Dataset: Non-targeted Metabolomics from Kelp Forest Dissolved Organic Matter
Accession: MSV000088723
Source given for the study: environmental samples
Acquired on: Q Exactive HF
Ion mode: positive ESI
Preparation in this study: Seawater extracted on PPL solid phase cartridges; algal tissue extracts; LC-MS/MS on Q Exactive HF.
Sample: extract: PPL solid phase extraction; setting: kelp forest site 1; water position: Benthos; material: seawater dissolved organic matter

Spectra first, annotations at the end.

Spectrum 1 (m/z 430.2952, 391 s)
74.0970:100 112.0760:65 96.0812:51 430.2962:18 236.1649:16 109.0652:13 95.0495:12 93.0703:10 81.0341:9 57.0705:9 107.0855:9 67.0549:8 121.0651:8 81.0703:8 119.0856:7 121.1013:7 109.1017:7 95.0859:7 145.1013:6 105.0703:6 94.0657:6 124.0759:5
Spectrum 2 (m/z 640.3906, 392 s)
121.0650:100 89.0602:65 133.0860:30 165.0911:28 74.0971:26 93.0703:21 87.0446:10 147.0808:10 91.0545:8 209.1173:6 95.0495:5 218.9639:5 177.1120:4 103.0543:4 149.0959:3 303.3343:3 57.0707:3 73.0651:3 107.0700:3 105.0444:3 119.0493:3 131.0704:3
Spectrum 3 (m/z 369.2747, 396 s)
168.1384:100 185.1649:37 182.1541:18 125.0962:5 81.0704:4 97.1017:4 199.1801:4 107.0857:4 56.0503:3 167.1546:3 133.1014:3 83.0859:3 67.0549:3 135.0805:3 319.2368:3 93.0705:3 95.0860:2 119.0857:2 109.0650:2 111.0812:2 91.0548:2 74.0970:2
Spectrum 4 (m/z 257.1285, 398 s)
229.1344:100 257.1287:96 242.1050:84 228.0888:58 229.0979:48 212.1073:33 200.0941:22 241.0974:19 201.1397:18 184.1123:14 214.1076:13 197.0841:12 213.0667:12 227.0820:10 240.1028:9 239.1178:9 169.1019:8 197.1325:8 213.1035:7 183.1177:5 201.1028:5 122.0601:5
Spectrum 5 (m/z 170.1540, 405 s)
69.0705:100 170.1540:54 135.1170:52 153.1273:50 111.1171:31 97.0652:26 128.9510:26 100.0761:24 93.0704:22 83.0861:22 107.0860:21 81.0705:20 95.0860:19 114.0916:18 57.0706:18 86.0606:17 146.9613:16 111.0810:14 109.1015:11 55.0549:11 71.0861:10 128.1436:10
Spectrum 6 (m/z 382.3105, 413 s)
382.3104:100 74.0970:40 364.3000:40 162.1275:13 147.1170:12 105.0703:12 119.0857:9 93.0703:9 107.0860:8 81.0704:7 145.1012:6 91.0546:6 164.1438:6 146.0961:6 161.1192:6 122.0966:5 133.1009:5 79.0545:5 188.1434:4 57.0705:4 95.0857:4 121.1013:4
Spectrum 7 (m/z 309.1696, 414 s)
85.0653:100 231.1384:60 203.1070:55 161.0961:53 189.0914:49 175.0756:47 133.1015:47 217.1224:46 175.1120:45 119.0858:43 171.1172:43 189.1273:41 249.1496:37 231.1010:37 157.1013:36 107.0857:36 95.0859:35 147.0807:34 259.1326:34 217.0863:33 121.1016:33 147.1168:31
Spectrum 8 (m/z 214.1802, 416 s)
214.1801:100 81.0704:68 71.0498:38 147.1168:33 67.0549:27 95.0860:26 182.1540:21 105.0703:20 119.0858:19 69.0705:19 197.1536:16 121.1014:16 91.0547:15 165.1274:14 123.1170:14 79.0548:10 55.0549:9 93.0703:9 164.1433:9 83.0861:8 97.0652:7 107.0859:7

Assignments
1 (430.2952): Composition C26H40NO4+; not identified further.
2 (640.3906): Composition C30H58NO13+; not identified further. Class: Phenol ethers.
3 (369.2747): Tentative composition C20H37N2O4+.
4 (257.1285): Composition C15H17N2O2+; not identified further.
5 (170.1540): Assigned ions: 153.1273 C10H17O+, 135.1170 C10H15+, 69.0705 C5H9+. Composition C10H20NO+; not identified further.
6 (382.3105): Composition C26H40NO+; not identified further.
7 (309.1696): Composition C17H25O5+; not identified further.
8 (214.1802): Composition C12H24NO2+; not identified further.
